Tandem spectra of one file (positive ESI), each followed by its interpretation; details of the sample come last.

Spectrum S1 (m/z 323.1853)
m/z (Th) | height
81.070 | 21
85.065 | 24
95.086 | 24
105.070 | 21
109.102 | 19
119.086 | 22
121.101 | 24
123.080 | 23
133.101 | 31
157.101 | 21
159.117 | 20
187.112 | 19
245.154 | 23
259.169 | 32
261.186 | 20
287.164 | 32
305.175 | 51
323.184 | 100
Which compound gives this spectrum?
Likely formula C18H26O5 ([M+H]+, ion C18H27O5+). Estimated probability 0.88. RT 8.3 min.
Fragment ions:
  m/z 81.070 C6H9+
  m/z 85.065 C5H9O+
  m/z 95.086 C7H11+
  m/z 105.070 C8H9+
  m/z 109.102 C8H13+
  m/z 119.086 C9H11+
  m/z 123.080 C8H11O+
  m/z 157.101 C12H13+
  m/z 159.117 C12H15+
  m/z 187.112 C13H15O+
  m/z 245.154 C16H21O2+ (loss of C2H6O3)
  m/z 259.169 C17H23O2+ (loss of CH2O2 + H2O)
  m/z 261.186 C17H25O2+ (loss of CH2O3)
  m/z 287.164 C18H23O3+ (loss of 2 H2O)
  m/z 305.175 C18H25O4+ (loss of H2O)
  m/z 323.184 C18H27O5+ precursor

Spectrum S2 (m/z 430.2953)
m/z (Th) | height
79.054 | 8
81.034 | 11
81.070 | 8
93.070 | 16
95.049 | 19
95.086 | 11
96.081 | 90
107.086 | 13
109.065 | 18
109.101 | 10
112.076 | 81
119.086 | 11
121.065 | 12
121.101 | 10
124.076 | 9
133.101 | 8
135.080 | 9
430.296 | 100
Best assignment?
Ion formula C26H40NO4+; adduct and structure open. Estimated probability 1.00. RT 8.3 min.
Fragment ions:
  m/z 79.054 C6H7+
  m/z 81.034 C5H5O+
  m/z 81.070 C6H9+
  m/z 93.070 C7H9+
  m/z 95.049 C6H7O+
  m/z 95.086 C7H11+
  m/z 96.081 C6H10N+
  m/z 107.086 C8H11+
  m/z 109.065 C7H9O+
  m/z 109.101 C8H13+
  m/z 112.076 C6H10NO+
  m/z 119.086 C9H11+
  m/z 121.065 C8H9O+
  m/z 124.076 C7H10NO+
  m/z 135.080 C9H11O+
  m/z 430.296 C26H40NO4+ precursor

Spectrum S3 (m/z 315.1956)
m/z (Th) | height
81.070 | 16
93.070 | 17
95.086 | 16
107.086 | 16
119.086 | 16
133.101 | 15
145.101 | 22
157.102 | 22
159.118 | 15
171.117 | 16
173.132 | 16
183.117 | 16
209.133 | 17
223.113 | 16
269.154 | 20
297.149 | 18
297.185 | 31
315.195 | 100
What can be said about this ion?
Ion formula C20H27O3+; adduct and structure open. Estimated probability 1.00. RT 8.3 min.
Fragment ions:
  m/z 81.070 C6H9+
  m/z 93.070 C7H9+
  m/z 95.086 C7H11+
  m/z 107.086 C8H11+
  m/z 119.086 C9H11+
  m/z 157.102 C12H13+
  m/z 159.118 C12H15+
  m/z 171.117 C13H15+
  m/z 173.132 C13H17+
  m/z 183.117 C14H15+
  m/z 209.133 C16H17+
  m/z 269.154 C18H21O2+ (loss of C2H6O)
  m/z 297.185 C20H25O2+ (loss of H2O)
  m/z 315.195 C20H27O3+ precursor

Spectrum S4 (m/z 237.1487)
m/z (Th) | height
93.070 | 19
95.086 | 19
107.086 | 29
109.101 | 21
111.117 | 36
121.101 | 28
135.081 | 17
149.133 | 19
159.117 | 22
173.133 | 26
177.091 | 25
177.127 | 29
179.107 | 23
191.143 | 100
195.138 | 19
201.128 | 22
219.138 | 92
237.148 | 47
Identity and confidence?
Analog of Terrecyclic Acid (C=C1C(=O)CC2C3CCC(C(=O)O)C12CC3(C)C); mass difference -12.0000, -C. 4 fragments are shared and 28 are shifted. So [M+H]+ of C14H20O3. Treat the relationship as a lead only. RT 8.3 min.
Fragment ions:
  m/z 93.070 C7H9+
  m/z 95.086 C7H11+
  m/z 107.086 C8H11+
  m/z 109.101 C8H13+
  m/z 135.081 C9H11O+
  m/z 149.133 C11H17+ (loss of C3H4O3)
  m/z 159.117 C12H15+ (loss of C2H6O3)
  m/z 173.133 C13H17+ (loss of CH2O2 + H2O)
  m/z 177.091 C11H13O2+ (loss of C3H8O)
  m/z 177.127 C12H17O+ (loss of C2H4O2)
  m/z 191.143 C13H19O+ (loss of CH2O2)
  m/z 195.138 C12H19O2+ (loss of C2H2O)
  m/z 201.128 C14H17O+ (loss of 2 H2O)
  m/z 219.138 C14H19O2+ (loss of H2O)
  m/z 237.148 C14H21O3+ precursor

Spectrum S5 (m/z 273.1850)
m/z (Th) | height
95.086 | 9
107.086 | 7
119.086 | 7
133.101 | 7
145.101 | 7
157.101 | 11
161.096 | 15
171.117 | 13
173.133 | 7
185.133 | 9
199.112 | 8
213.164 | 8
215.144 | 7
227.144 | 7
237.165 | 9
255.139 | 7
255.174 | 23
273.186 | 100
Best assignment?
Ion formula C18H25O2+; adduct and structure open. Estimated probability 1.00. RT 8.3 min.
Fragment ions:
  m/z 95.086 C7H11+
  m/z 107.086 C8H11+
  m/z 119.086 C9H11+
  m/z 157.101 C12H13+
  m/z 161.096 C11H13O+
  m/z 171.117 C13H15+
  m/z 173.133 C13H17+
  m/z 185.133 C14H17+ (loss of C4H8O2)
  m/z 199.112 C14H15O+ (loss of C4H10O)
  m/z 213.164 C16H21+ (loss of C2H4O2)
  m/z 215.144 C15H19O+ (loss of C3H6O)
  m/z 255.174 C18H23O+ (loss of H2O)
  m/z 273.186 C18H25O2+ precursor

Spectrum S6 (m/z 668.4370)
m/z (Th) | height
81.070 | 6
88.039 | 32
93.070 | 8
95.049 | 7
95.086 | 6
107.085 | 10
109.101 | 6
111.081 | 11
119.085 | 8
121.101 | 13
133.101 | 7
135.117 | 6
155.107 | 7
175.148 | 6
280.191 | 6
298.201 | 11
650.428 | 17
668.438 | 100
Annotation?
Ion formula C36H62NO10+; adduct and structure open. Estimated probability 0.99. RT 8.3 min.
Fragment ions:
  m/z 81.070 C6H9+
  m/z 88.039 C3H6NO2+
  m/z 93.070 C7H9+
  m/z 95.049 C6H7O+
  m/z 95.086 C7H11+
  m/z 107.085 C8H11+
  m/z 109.101 C8H13+
  m/z 111.081 C7H11O+
  m/z 119.085 C9H11+
  m/z 135.117 C10H15+
  m/z 155.107 C9H15O2+
  m/z 175.148 C13H19+
  m/z 280.191 C16H26NO3+
  m/z 298.201 C16H28NO4+
  m/z 650.428 C36H60NO9+ (loss of H2O)
  m/z 668.438 C36H62NO10+ precursor

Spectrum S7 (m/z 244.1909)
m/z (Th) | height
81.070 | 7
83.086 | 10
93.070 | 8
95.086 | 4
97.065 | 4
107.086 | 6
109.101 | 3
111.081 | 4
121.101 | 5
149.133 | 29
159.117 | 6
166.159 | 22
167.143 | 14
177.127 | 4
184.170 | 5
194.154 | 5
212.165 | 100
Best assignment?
Likely formula C13H25NO3 ([M+H]+, ion C13H26NO3+). Class: Fatty Acyls. Estimated probability 1.00. RT 8.3 min.
Fragment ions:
  m/z 81.070 C6H9+
  m/z 83.086 C6H11+
  m/z 93.070 C7H9+
  m/z 97.065 C6H9O+
  m/z 107.086 C8H11+
  m/z 149.133 C11H17+ (loss of C2H9NO3)
  m/z 159.117 C12H15+ (loss of CH11NO3)
  m/z 166.159 C11H20N+ (loss of C2H6O3)
  m/z 167.143 C11H19O+ (loss of C2H7NO2)
  m/z 184.170 C11H22NO+ (loss of C2H4O2)
  m/z 194.154 C12H20NO+ (loss of CH6O2)
  m/z 212.165 C12H22NO2+ (loss of CH4O)

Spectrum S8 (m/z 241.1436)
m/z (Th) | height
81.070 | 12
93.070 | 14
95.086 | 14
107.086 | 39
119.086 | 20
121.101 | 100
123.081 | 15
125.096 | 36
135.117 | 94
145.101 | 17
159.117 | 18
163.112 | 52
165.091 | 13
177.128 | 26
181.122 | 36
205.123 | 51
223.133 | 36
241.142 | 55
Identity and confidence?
Unassigned. RT 8.4 min.

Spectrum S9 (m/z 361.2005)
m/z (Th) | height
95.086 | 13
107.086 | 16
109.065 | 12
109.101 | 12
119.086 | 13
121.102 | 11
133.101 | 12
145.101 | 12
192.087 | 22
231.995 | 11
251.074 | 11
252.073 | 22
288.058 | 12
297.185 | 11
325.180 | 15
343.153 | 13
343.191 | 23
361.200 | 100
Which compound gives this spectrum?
Ion formula C21H29O5+; adduct and structure open. Estimated probability 0.99. RT 8.4 min.
Fragment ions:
  m/z 95.086 C7H11+
  m/z 107.086 C8H11+
  m/z 109.065 C7H9O+
  m/z 109.101 C8H13+
  m/z 119.086 C9H11+
  m/z 297.185 C20H25O2+ (loss of CH2O2 + H2O)
  m/z 325.180 C21H25O3+ (loss of 2 H2O)
  m/z 343.191 C21H27O4+ (loss of H2O)
  m/z 361.200 C21H29O5+ precursor

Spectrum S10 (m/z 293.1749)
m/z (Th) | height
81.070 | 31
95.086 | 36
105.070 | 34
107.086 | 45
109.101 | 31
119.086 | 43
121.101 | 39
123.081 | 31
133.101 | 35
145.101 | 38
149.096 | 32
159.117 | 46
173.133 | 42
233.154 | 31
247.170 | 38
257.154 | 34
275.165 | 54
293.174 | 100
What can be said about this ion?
Ion formula C17H25O4+; adduct and structure open. Estimated probability 1.00. RT 8.4 min.
Fragment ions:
  m/z 81.070 C6H9+
  m/z 95.086 C7H11+
  m/z 105.070 C8H9+
  m/z 107.086 C8H11+
  m/z 109.101 C8H13+
  m/z 119.086 C9H11+
  m/z 123.081 C8H11O+
  m/z 149.096 C10H13O+
  m/z 159.117 C12H15+
  m/z 173.133 C13H17+
  m/z 233.154 C15H21O2+ (loss of C2H4O2)
  m/z 247.170 C16H23O2+ (loss of CH2O2)
  m/z 257.154 C17H21O2+ (loss of 2 H2O)
  m/z 275.165 C17H23O3+ (loss of H2O)
  m/z 293.174 C17H25O4+ precursor

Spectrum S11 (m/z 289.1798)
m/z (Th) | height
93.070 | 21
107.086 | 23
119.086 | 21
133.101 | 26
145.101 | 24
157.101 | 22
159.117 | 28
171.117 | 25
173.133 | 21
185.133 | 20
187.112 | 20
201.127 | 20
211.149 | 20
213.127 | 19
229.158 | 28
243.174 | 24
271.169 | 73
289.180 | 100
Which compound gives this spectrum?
Ion formula C18H25O3+; adduct and structure open. Estimated probability 1.00. RT 8.5 min.
Fragment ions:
  m/z 93.070 C7H9+
  m/z 107.086 C8H11+
  m/z 119.086 C9H11+
  m/z 157.101 C12H13+
  m/z 159.117 C12H15+
  m/z 171.117 C13H15+
  m/z 173.133 C13H17+
  m/z 185.133 C14H17+
  m/z 187.112 C13H15O+
  m/z 201.127 C14H17O+ (loss of C4H8O2)
  m/z 211.149 C16H19+ (loss of C2H6O3)
  m/z 213.127 C15H17O+ (loss of C3H8O2)
  m/z 229.158 C16H21O+ (loss of C2H4O2)
  m/z 243.174 C17H23O+ (loss of CH2O2)
  m/z 271.169 C18H23O2+ (loss of H2O)
  m/z 289.180 C18H25O3+ precursor

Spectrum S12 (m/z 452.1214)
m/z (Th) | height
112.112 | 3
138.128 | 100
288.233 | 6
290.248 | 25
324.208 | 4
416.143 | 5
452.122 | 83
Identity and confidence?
Unassigned. RT 8.5 min.

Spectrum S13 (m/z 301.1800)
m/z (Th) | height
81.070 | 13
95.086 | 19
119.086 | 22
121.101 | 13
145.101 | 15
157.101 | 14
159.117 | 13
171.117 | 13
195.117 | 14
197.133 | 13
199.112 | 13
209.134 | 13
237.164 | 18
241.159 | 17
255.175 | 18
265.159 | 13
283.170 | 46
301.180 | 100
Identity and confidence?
Ion formula C19H25O3+; adduct and structure open. Estimated probability 1.00. RT 8.5 min.
Fragment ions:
  m/z 81.070 C6H9+
  m/z 95.086 C7H11+
  m/z 119.086 C9H11+
  m/z 157.101 C12H13+
  m/z 159.117 C12H15+
  m/z 171.117 C13H15+
  m/z 195.117 C15H15+
  m/z 197.133 C15H17+
  m/z 199.112 C14H15O+
  m/z 237.164 C18H21+ (loss of CH2O2 + H2O)
  m/z 241.159 C17H21O+ (loss of C2H4O2)
  m/z 255.175 C18H23O+ (loss of CH2O2)
  m/z 265.159 C19H21O+ (loss of 2 H2O)
  m/z 283.170 C19H23O2+ (loss of H2O)
  m/z 301.180 C19H25O3+ precursor

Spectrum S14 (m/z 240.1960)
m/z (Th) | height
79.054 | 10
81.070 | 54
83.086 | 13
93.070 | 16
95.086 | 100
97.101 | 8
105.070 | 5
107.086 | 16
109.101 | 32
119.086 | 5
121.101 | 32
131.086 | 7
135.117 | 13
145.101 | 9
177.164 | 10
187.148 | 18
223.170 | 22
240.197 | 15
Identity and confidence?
Ion formula C14H26NO2+; adduct and structure open. Estimated probability 0.99. RT 8.6 min.
Fragment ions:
  m/z 79.054 C6H7+
  m/z 81.070 C6H9+
  m/z 83.086 C6H11+
  m/z 93.070 C7H9+
  m/z 95.086 C7H11+
  m/z 97.101 C7H13+
  m/z 105.070 C8H9+
  m/z 107.086 C8H11+
  m/z 109.101 C8H13+
  m/z 119.086 C9H11+
  m/z 131.086 C10H11+
  m/z 135.117 C10H15+
  m/z 177.164 C13H21+ (loss of CH5NO2)
  m/z 187.148 C14H19+ (loss of 2 H2O + NH3)
  m/z 223.170 C14H23O2+ (loss of NH3)
  m/z 240.197 C14H26NO2+ precursor

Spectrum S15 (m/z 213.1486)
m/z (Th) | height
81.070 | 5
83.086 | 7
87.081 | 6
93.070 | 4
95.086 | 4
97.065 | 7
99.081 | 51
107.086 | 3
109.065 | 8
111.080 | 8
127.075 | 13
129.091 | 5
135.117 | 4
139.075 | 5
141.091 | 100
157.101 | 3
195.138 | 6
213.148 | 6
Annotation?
Ion formula C12H21O3+; adduct and structure open. Estimated probability 1.00. RT 8.6 min.
Fragment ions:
  m/z 81.070 C6H9+
  m/z 83.086 C6H11+
  m/z 87.081 C5H11O+
  m/z 93.070 C7H9+
  m/z 97.065 C6H9O+
  m/z 99.081 C6H11O+
  m/z 109.065 C7H9O+
  m/z 111.080 C7H11O+
  m/z 127.075 C7H11O2+ (loss of C5H10O)
  m/z 129.091 C7H13O2+ (loss of C5H8O)
  m/z 139.075 C8H11O2+ (loss of C4H10O)
  m/z 141.091 C8H13O2+ (loss of C4H8O)
  m/z 195.138 C12H19O2+ (loss of H2O)
  m/z 213.148 C12H21O3+ precursor

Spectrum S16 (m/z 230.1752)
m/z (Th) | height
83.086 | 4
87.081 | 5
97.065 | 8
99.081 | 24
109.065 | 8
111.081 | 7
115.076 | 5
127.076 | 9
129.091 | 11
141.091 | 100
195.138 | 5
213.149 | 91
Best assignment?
Ion formula C12H24NO3+; adduct and structure open. Estimated probability 1.00. RT 8.6 min.
Fragment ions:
  m/z 87.081 C5H11O+
  m/z 97.065 C6H9O+
  m/z 99.081 C6H11O+
  m/z 109.065 C7H9O+
  m/z 111.081 C7H11O+
  m/z 115.076 C6H11O2+
  m/z 127.076 C7H11O2+
  m/z 129.091 C7H13O2+
  m/z 141.091 C8H13O2+ (loss of C4H11NO)
  m/z 195.138 C12H19O2+ (loss of H2O + NH3)
  m/z 213.149 C12H21O3+ (loss of NH3)

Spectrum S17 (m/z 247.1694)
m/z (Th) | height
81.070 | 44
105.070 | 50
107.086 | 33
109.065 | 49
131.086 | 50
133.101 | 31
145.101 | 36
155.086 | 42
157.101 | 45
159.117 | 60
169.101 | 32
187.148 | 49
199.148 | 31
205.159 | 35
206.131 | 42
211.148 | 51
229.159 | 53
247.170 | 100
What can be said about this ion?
Ion formula C16H23O2+; adduct and structure open. Estimated probability 1.00. RT 8.6 min.
Fragment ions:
  m/z 81.070 C6H9+
  m/z 105.070 C8H9+
  m/z 107.086 C8H11+
  m/z 109.065 C7H9O+
  m/z 131.086 C10H11+
  m/z 157.101 C12H13+ (loss of C4H10O2)
  m/z 159.117 C12H15+ (loss of C4H8O2)
  m/z 169.101 C13H13+ (loss of C3H10O2)
  m/z 187.148 C14H19+ (loss of C2H4O2)
  m/z 199.148 C15H19+ (loss of CH4O2)
  m/z 205.159 C14H21O+ (loss of C2H2O)
  m/z 206.131 C13H18O2+•
  m/z 211.148 C16H19+ (loss of 2 H2O)
  m/z 229.159 C16H21O+ (loss of H2O)
  m/z 247.170 C16H23O2+ precursor

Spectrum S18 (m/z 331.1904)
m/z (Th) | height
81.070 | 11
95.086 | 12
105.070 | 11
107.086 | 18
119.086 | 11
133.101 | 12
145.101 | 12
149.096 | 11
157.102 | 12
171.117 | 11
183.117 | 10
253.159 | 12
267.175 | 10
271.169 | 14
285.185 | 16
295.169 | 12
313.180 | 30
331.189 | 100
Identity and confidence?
Ion formula C20H27O4+; adduct and structure open. Estimated probability 1.00. RT 8.6 min.
Fragment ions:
  m/z 81.070 C6H9+
  m/z 95.086 C7H11+
  m/z 105.070 C8H9+
  m/z 107.086 C8H11+
  m/z 119.086 C9H11+
  m/z 149.096 C10H13O+
  m/z 157.102 C12H13+
  m/z 171.117 C13H15+
  m/z 183.117 C14H15+
  m/z 253.159 C18H21O+ (loss of C2H6O3)
  m/z 267.175 C19H23O+ (loss of CH2O2 + H2O)
  m/z 271.169 C18H23O2+ (loss of C2H4O2)
  m/z 285.185 C19H25O2+ (loss of CH2O2)
  m/z 295.169 C20H23O2+ (loss of 2 H2O)
  m/z 313.180 C20H25O3+ (loss of H2O)
  m/z 331.189 C20H27O4+ precursor

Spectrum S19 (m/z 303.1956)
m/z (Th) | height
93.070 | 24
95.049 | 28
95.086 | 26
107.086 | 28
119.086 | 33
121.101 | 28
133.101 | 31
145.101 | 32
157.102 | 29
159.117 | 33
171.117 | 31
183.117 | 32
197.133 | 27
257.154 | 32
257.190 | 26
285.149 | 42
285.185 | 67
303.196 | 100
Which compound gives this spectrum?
Ion formula C19H27O3+; adduct and structure open. Estimated probability 1.00. RT 8.6 min.
Fragment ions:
  m/z 93.070 C7H9+
  m/z 95.049 C6H7O+
  m/z 95.086 C7H11+
  m/z 107.086 C8H11+
  m/z 119.086 C9H11+
  m/z 157.102 C12H13+
  m/z 159.117 C12H15+
  m/z 171.117 C13H15+
  m/z 183.117 C14H15+
  m/z 197.133 C15H17+
  m/z 257.154 C17H21O2+ (loss of C2H6O)
  m/z 257.190 C18H25O+ (loss of CH2O2)
  m/z 285.185 C19H25O2+ (loss of H2O)
  m/z 303.196 C19H27O3+ precursor

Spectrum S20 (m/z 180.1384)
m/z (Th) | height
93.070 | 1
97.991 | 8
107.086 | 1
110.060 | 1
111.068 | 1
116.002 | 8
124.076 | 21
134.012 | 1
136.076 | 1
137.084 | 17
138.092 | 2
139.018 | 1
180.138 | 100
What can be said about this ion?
Ion formula C11H18NO+; adduct and structure open. Estimated probability 1.00. RT 8.7 min.
Fragment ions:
  m/z 110.060 C6H8NO+ (loss of C5H10)
  m/z 124.076 C7H10NO+ (loss of C4H8)
  m/z 136.076 C8H10NO+ (loss of C3H8)
  m/z 137.084 C8H11NO+•
  m/z 138.092 C8H12NO+ (loss of C3H6)
  m/z 180.138 C11H18NO+ precursor

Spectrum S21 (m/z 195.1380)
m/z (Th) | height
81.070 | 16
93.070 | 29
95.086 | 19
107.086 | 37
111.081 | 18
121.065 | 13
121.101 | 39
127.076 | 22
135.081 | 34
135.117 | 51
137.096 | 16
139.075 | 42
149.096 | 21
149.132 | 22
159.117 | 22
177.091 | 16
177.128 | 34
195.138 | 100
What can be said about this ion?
Ion formula C12H19O2+; adduct and structure open. Estimated probability 1.00. RT 8.7 min.
Fragment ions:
  m/z 81.070 C6H9+
  m/z 93.070 C7H9+
  m/z 95.086 C7H11+
  m/z 107.086 C8H11+ (loss of C4H8O2)
  m/z 111.081 C7H11O+ (loss of C5H8O)
  m/z 121.065 C8H9O+ (loss of C4H10O)
  m/z 127.076 C7H11O2+ (loss of C5H8)
  m/z 135.081 C9H11O+ (loss of C3H8O)
  m/z 135.117 C10H15+ (loss of C2H4O2)
  m/z 137.096 C9H13O+ (loss of C3H6O)
  m/z 139.075 C8H11O2+ (loss of C4H8)
  m/z 149.096 C10H13O+ (loss of C2H6O)
  m/z 149.132 C11H17+ (loss of CH2O2)
  m/z 159.117 C12H15+ (loss of 2 H2O)
  m/z 177.128 C12H17O+ (loss of H2O)
  m/z 195.138 C12H19O2+ precursor

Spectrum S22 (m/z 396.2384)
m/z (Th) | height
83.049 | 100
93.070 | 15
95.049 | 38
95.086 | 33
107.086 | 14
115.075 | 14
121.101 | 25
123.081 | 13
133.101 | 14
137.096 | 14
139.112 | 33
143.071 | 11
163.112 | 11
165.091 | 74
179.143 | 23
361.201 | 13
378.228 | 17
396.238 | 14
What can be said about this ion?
Ion formula C21H34NO6+; adduct and structure open. Estimated probability 1.00. RT 8.8 min.
Fragment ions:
  m/z 83.049 C5H7O+
  m/z 93.070 C7H9+
  m/z 95.049 C6H7O+
  m/z 95.086 C7H11+
  m/z 107.086 C8H11+
  m/z 115.075 C6H11O2+
  m/z 123.081 C8H11O+
  m/z 137.096 C9H13O+
  m/z 139.112 C9H15O+
  m/z 143.071 C7H11O3+
  m/z 163.112 C11H15O+
  m/z 165.091 C10H13O2+
  m/z 179.143 C12H19O+
  m/z 361.201 C21H29O5+ (loss of H2O + NH3)
  m/z 378.228 C21H32NO5+ (loss of H2O)
  m/z 396.238 C21H34NO6+ precursor

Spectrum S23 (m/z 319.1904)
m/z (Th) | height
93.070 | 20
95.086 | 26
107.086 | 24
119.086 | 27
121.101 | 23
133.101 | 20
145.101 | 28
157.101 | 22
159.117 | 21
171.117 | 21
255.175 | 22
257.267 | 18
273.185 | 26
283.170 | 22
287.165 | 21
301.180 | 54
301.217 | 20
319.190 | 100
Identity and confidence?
Ion formula C19H27O4+; adduct and structure open. Estimated probability 1.00. RT 8.8 min.
Fragment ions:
  m/z 93.070 C7H9+
  m/z 95.086 C7H11+
  m/z 107.086 C8H11+
  m/z 119.086 C9H11+
  m/z 157.101 C12H13+
  m/z 159.117 C12H15+
  m/z 171.117 C13H15+
  m/z 255.175 C18H23O+ (loss of CH2O2 + H2O)
  m/z 273.185 C18H25O2+ (loss of CH2O2)
  m/z 283.170 C19H23O2+ (loss of 2 H2O)
  m/z 287.165 C18H23O3+ (loss of CH4O)
  m/z 301.180 C19H25O3+ (loss of H2O)
  m/z 319.190 C19H27O4+ precursor

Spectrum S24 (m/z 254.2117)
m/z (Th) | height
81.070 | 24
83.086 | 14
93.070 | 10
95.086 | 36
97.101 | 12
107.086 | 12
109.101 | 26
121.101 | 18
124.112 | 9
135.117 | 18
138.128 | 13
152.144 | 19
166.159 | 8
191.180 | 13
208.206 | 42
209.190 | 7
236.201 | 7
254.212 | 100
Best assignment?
Ion formula C15H28NO2+; adduct and structure open. Estimated probability 0.99. RT 8.8 min.
Fragment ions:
  m/z 81.070 C6H9+
  m/z 83.086 C6H11+
  m/z 93.070 C7H9+
  m/z 95.086 C7H11+
  m/z 97.101 C7H13+
  m/z 107.086 C8H11+
  m/z 109.101 C8H13+
  m/z 124.112 C8H14N+
  m/z 135.117 C10H15+
  m/z 138.128 C9H16N+
  m/z 152.144 C10H18N+
  m/z 166.159 C11H20N+ (loss of C4H8O2)
  m/z 191.180 C14H23+ (loss of CH5NO2)
  m/z 208.206 C14H26N+ (loss of CH2O2)
  m/z 209.190 C14H25O+ (loss of CH3NO)
  m/z 236.201 C15H26NO+ (loss of H2O)
  m/z 254.212 C15H28NO2+ precursor

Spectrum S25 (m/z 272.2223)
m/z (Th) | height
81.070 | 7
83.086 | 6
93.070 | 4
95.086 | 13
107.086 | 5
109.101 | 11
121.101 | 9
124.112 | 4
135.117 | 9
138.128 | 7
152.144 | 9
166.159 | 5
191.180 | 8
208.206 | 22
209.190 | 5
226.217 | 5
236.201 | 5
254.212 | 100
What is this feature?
Likely formula C15H29NO3 ([M+H]+, ion C15H30NO3+). Estimated probability 0.98. RT 8.8 min.
Fragment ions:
  m/z 81.070 C6H9+
  m/z 83.086 C6H11+
  m/z 93.070 C7H9+
  m/z 95.086 C7H11+
  m/z 107.086 C8H11+
  m/z 109.101 C8H13+
  m/z 124.112 C8H14N+
  m/z 135.117 C10H15+
  m/z 138.128 C9H16N+
  m/z 152.144 C10H18N+
  m/z 166.159 C11H20N+
  m/z 191.180 C14H23+ (loss of CH7NO3)
  m/z 208.206 C14H26N+ (loss of CH2O2 + H2O)
  m/z 209.190 C14H25O+ (loss of CH5NO2)
  m/z 226.217 C14H28NO+ (loss of CH2O2)
  m/z 236.201 C15H26NO+ (loss of 2 H2O)
  m/z 254.212 C15H28NO2+ (loss of H2O)
Chance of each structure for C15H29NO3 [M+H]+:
  16% 15-amino-15-oxopentadecanoic acid, NC(=O)CCCCCCCCCCCCCC(=O)O (in silico)
  84% other

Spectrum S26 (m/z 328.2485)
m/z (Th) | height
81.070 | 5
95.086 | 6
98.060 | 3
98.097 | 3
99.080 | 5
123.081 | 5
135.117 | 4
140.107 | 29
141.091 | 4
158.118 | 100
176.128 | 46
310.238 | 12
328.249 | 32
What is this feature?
C18H33NO4, [M+H]+: CC(C)CC1NC(=O)CCCCCCCC(C)OC(=O)CC1O or an isomer (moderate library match). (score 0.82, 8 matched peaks). RT 8.9 min.
Fragment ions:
  m/z 123.081 C8H11O+
  m/z 135.117 C10H15+
  m/z 140.107 C8H14NO+
  m/z 158.118 C8H16NO2+
  m/z 176.128 C8H18NO3+
  m/z 310.238 C18H32NO3+ (loss of H2O)
  m/z 328.249 C18H34NO4+ precursor

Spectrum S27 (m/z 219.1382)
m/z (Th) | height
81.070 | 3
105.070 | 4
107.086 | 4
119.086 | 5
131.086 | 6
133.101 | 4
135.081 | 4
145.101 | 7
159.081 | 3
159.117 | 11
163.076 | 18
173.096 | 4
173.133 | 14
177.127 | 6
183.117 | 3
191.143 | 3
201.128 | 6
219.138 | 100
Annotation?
Ion formula C14H19O2+; adduct and structure open. Estimated probability 1.00. RT 8.9 min.
Fragment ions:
  m/z 81.070 C6H9+
  m/z 105.070 C8H9+
  m/z 107.086 C8H11+
  m/z 119.086 C9H11+
  m/z 131.086 C10H11+ (loss of C4H8O2)
  m/z 135.081 C9H11O+ (loss of C5H8O)
  m/z 159.081 C11H11O+ (loss of C3H8O)
  m/z 159.117 C12H15+ (loss of C2H4O2)
  m/z 163.076 C10H11O2+ (loss of C4H8)
  m/z 173.096 C12H13O+ (loss of C2H6O)
  m/z 173.133 C13H17+ (loss of CH2O2)
  m/z 177.127 C12H17O+ (loss of C2H2O)
  m/z 183.117 C14H15+ (loss of 2 H2O)
  m/z 191.143 C13H19O+ (loss of CO)
  m/z 201.128 C14H17O+ (loss of H2O)
  m/z 219.138 C14H19O2+ precursor

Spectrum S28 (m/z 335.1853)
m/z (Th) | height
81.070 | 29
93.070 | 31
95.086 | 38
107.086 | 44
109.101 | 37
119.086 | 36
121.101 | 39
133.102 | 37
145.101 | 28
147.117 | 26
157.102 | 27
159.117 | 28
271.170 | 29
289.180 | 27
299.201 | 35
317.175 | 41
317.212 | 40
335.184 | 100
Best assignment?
Ion formula C19H27O5+; adduct and structure open. Estimated probability 1.00. RT 8.9 min.
Fragment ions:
  m/z 81.070 C6H9+
  m/z 93.070 C7H9+
  m/z 95.086 C7H11+
  m/z 107.086 C8H11+
  m/z 109.101 C8H13+
  m/z 119.086 C9H11+
  m/z 147.117 C11H15+
  m/z 157.102 C12H13+
  m/z 159.117 C12H15+
  m/z 271.170 C18H23O2+ (loss of CH2O2 + H2O)
  m/z 289.180 C18H25O3+ (loss of CH2O2)
  m/z 317.175 C19H25O4+ (loss of H2O)
  m/z 335.184 C19H27O5+ precursor

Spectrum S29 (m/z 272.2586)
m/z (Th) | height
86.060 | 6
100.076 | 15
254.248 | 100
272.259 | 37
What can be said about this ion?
Likely formula C16H33NO2 ([M+H]+, ion C16H34NO2+). Estimated probability 0.81. RT 9.0 min.
Fragment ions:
  m/z 86.060 C4H8NO+
  m/z 100.076 C5H10NO+
  m/z 254.248 C16H32NO+ (loss of H2O)
  m/z 272.259 C16H34NO2+ precursor
Chance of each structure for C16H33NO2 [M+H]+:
  11% CCCCCCCCCCCCN1CCOC(O)C1 (in silico)
  89% other

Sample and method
Source given for the study: environmental samples
MS platform: Q Exactive
Material: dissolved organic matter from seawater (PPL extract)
Extract: solid phase extraction (PPL), methanol
Method: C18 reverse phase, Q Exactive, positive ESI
Title: Lab ETNP 2017 and 2018
Accession: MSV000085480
